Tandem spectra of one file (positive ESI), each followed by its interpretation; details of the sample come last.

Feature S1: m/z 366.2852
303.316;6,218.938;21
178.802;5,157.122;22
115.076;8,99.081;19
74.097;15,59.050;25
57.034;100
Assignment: Fragments: 157.122 C9H17O2+, 115.076 C6H11O2+, 99.081 C6H11O+, 59.050 C3H7O+, 57.034 C3H5O+. Ion C18H40NO6+, likely [M+NH4]+ of C18H36O6; structure open. (p = 0.95). Retention 453 s.
Candidates for C18H36O6 [M+NH4]+, with the chance of each: 0.38 C=CCOCC(C)OCC(C)OCC(C)OCC(C)OCC(C)O | 0.17 C=CCOC(C)COC(C)COC(C)COC(C)COC(C)CO | 0.16 CC1COC(C)COC(C)COC(C)COC(C)COC(C)CO1 | 0.29 not listed

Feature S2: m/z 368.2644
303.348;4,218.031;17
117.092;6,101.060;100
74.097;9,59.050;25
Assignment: Assigned ions: 101.060 C5H9O2+, 59.050 C3H7O+. Ion C17H38NO7+, likely [M+NH4]+ of C17H34O7; structure open. (p = 0.94). Retention 384 s.

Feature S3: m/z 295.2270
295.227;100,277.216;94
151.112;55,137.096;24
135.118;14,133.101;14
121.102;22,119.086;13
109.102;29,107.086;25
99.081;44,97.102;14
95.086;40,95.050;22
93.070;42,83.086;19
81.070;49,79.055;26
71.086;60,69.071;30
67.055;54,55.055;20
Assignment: Peaks explained: 277.216 C18H29O2+, 151.112 C10H15O+, 71.086 C5H11+. The ion is C18H31O3+. (p = 1.00). Retention 448 s.

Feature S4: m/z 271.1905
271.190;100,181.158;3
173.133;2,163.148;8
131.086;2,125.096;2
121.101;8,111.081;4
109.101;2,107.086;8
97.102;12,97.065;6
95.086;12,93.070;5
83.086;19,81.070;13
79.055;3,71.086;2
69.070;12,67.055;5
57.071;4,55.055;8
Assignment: The ion is C15H27O4+. (p = 1.00). Retention 484 s.
Candidates, with the chance of each: 0.30 Ethylene brassylate, O=C1CCCCCCCCCCCC(=O)OCCO1 as [M+H]+ | 0.06 13-(2-hydroxyethoxy)-13-oxotridecanoic acid, O=C(O)CCCCCCCCCCCC(=O)OCCO as [M+H-H2O]+ (in silico) | 0.64 not listed

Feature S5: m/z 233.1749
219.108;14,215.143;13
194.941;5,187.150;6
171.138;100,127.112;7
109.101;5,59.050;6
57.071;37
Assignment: Assigned ions: 171.138 C10H19O2+, 127.112 C8H15O+, 59.050 C3H7O+, 57.071 C4H9+. Ion C12H25O4+, likely [M+H]+ of C12H24O4; structure open. (p = 0.94). Retention 491 s.

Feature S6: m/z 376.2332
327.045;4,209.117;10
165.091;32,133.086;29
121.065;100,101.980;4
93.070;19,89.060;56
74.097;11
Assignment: Main product ions: 121.065 C8H9O+, 89.060 C4H9O2+. The ion is C18H34NO7+. Class: Phenol ethers. (p = 1.00). Retention 350 s.

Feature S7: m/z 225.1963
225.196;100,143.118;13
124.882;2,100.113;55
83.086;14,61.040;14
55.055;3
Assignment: Peaks explained: 143.118 C7H15N2O+, 100.113 C6H14N+, 83.086 C6H11+. C13H24N2O, seen as [M+H]+; assigned to Dicyclohexylurea, O=C(NC1CCCCC1)NC1CCCCC1. Class: Organic carbonic acids and derivatives. (p = 1.00). Retention 474 s.
Candidates for C13H24N2O [M+H]+, with the chance of each: 1.00 Dicyclohexylurea, O=C(NC1CCCCC1)NC1CCCCC1 | 0.00 not listed

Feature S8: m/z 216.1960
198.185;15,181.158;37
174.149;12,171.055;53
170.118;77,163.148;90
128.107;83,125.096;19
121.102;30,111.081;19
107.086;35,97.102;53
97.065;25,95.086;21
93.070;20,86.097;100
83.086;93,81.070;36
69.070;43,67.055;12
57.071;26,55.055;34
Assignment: Assigned ions: 163.148 C12H19+, 107.086 C8H11+, 97.102 C7H13+, 83.086 C6H11+, 81.070 C6H9+, 69.070 C5H9+. The ion is C12H26NO2+. (p = 1.00). Retention 367 s.

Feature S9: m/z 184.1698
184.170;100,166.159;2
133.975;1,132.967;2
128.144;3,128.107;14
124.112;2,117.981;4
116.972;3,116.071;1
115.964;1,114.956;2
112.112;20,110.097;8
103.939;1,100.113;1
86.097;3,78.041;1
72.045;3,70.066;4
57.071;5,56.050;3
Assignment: Peaks explained: 128.107 C7H14NO+, 112.112 C7H14N+, 110.097 C7H12N+, 57.071 C4H9+. Ion C11H22NO+, likely [M+H]+ of C11H21NO; structure open. (p = 0.93). Retention 425 s.
Candidates for C11H21NO [M+H]+, with the chance of each: 0.15 3-(dibutylamino)prop-2-enal, CCCCN(C=CC=O)CCCC | 0.85 not listed

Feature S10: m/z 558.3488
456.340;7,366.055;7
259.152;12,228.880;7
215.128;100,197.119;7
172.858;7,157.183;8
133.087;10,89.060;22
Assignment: Main product ions: 215.128 C11H19O4+, 133.087 C6H13O3+, 89.060 C4H9O2+. Ion C25H52NO12+, likely [M+NH4]+ of C25H48O12; structure open. (p = 0.94). Retention 363 s.
Candidates for C25H48O12 [M+NH4]+, with the chance of each: 0.13 O=C(O)CCCCCCCC(=O)OCCOCCOCCOCCOCCOCCOCCOCCO (in silico) | 0.09 O=C(CCCCCCCC(=O)OCCOCCOCCOCCO)OCCOCCOCCOCCO (in silico) | 0.78 not listed

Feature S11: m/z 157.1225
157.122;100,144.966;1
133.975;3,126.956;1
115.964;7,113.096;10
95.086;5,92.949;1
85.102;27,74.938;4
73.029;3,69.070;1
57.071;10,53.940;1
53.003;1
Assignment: Peaks explained: 113.096 C7H13O+, 95.086 C7H11+, 85.102 C6H13+, 57.071 C4H9+. The ion is C9H17O2+. (p = 0.99). Retention 426 s.

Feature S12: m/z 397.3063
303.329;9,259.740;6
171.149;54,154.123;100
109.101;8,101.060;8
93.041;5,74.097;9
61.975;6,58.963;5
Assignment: Main product ions: 171.149 C9H19N2O+, 154.123 C9H16NO+, 109.101 C8H13+, 101.060 C5H9O2+, 74.097 C4H12N+. Best ion formula, uncertain: C22H41N2O4+. (p = 0.87). Retention 488 s.

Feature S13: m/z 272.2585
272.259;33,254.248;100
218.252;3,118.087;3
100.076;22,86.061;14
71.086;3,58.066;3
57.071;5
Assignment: Ion C16H34NO2+, likely [M+H]+ of C16H33NO2; structure open. (p = 0.80). Retention 429 s.
Candidates for C16H33NO2 [M+H]+, with the chance of each: 0.11 CCCCCCCCCCCCN1CCOC(O)C1 (in silico) | 0.89 not listed

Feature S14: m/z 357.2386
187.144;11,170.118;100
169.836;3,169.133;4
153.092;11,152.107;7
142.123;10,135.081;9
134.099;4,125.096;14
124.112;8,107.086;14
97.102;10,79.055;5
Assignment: Assigned ions: 187.144 C9H19N2O2+, 170.118 C9H16NO2+, 153.092 C9H13O2+, 142.123 C8H16NO+, 125.096 C8H13O+, 107.086 C8H11+. Ion C18H33N2O5+, likely [M+H]+ of C18H32N2O5; structure open. (p = 0.94). Retention 351 s.
Candidates for C18H32N2O5 [M+H]+, with the chance of each: 0.19 NC(=O)CCCCCCCC(=O)NC(=O)CCCCCCCC(=O)O (in silico) | 0.81 not listed

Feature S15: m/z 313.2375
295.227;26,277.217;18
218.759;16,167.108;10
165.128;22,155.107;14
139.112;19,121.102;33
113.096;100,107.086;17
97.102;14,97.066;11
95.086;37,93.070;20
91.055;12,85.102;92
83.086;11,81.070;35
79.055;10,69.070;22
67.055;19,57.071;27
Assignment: Peaks explained: 113.096 C7H13O+, 95.086 C7H11+, 85.102 C6H13+. The ion is C18H33O4+. (p = 0.99). Retention 455 s.
Candidates for C18H32O4 [M+H]+, with the chance of each: 0.13 10,12-dioxooctadecanoic acid, CCCCCCC(=O)CC(=O)CCCCCCCCC(=O)O | 0.87 not listed

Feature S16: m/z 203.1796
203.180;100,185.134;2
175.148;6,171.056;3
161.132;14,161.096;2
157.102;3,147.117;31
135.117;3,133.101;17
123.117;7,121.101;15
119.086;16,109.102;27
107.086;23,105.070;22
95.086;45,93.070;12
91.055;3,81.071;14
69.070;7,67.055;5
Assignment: Fragments: 147.117 C11H15+, 95.086 C7H11+. The ion is C15H23+. (p = 1.00). Retention 459 s.

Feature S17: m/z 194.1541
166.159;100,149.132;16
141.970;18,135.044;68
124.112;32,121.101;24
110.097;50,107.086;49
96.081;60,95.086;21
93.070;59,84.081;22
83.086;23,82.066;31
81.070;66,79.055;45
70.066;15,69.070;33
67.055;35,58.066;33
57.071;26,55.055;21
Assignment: Fragments: 166.159 C11H20N+, 81.070 C6H9+. The ion is C12H20NO+. (p = 1.00). Retention 358 s.

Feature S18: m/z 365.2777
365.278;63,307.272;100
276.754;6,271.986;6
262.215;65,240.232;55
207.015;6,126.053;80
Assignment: Fragments: 307.272 C17H36N2NaO+, 262.215 C15H29NNaO+, 126.053 C4H9NNaO2+. [M+Na]+ of C19H38N2O3: Lauramidopropyl betaine, CCCCCCCCCCCC(=O)NCCC[N+](C)(C)CC(=O)[O-], or an isomer much like it. Class: Carboxylic acids and derivatives. (p = 0.94). Retention 461 s.
Candidates for C19H38N2O3 [M+Na]+, with the chance of each: 0.94 Lauramidopropyl betaine, CCCCCCCCCCCC(=O)NCCC[N+](C)(C)CC(=O)[O-] | 0.06 not listed

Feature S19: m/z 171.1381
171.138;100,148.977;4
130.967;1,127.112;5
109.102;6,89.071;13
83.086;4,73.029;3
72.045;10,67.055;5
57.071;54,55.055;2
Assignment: The ion is C10H19O2+. (p = 1.00). Retention 490 s.

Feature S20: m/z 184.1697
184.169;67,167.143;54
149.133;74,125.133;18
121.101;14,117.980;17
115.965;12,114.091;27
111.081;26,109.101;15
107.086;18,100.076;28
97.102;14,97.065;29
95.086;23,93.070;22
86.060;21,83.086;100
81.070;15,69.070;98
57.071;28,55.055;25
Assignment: Fragment formulas: 167.143 C11H19O+, 149.133 C11H17+, 83.086 C6H11+, 69.070 C5H9+. The ion is C11H22NO+. (p = 0.99). Retention 358 s.

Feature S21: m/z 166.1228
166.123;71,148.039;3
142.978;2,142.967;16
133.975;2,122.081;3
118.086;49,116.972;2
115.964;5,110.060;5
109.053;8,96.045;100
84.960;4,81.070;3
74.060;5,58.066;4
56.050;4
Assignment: Main product ions: 110.060 C6H8NO+, 96.045 C5H6NO+, 74.060 C3H8NO+, 58.066 C3H8N+, 56.050 C3H6N+. The ion is C10H16NO+. (p = 1.00). Retention 434 s.

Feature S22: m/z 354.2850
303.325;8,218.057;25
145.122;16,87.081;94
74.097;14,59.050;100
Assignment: Fragment formulas: 145.122 C8H17O2+, 87.081 C5H11O+, 59.050 C3H7O+. Ion C17H40NO6+, likely [M+NH4]+ of C17H36O6; structure open. Class: Organooxygen compounds. (p = 0.97). Retention 408 s.
Candidates for C17H36O6 [M+NH4]+, with the chance of each: 0.22 CCOCC(C)OCC(C)OCC(C)OCC(C)OCC(C)O | 0.09 CCOC(C)COC(C)COC(C)COC(C)COC(C)CO | 0.04 CCOC(CC)OC(CC)OCOC(CC)OC(CC)OCC (in silico) | 0.65 not listed

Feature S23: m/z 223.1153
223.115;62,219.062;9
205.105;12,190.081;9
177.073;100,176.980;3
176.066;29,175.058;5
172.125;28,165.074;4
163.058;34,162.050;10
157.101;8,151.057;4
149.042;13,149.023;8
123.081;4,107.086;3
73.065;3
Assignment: Main product ions: 205.105 C13H17S+, 177.073 C11H13S+, 163.058 C10H11S+, 149.042 C9H9S+. The ion is C13H19OS+. (p = 1.00). Retention 427 s.

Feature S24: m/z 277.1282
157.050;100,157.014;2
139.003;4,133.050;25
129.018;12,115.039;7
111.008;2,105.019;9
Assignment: Peaks explained: 157.050 C7H9O4+, 133.050 C5H9O4+, 129.018 C5H5O4+, 105.019 C3H5O4+. [M+H]+ of Triethyl citrate (C12H20O7); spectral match. CCOC(=O)CC(O)(CC(=O)OCC)C(=O)OCC. Retention 359 s.

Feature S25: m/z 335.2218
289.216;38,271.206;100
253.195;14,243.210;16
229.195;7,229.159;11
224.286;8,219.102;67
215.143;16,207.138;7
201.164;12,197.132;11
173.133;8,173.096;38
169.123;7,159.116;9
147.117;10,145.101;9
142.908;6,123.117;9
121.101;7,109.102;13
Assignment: Fragment formulas: 271.206 C19H27O+, 219.102 C13H15O3+, 173.096 C12H13O+. Ion C20H31O4+, likely [M+H]+ of C20H30O4; structure open. (p = 0.85). Retention 493 s.

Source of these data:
Acquired on: Q Exactive HF
Run type: blank
Data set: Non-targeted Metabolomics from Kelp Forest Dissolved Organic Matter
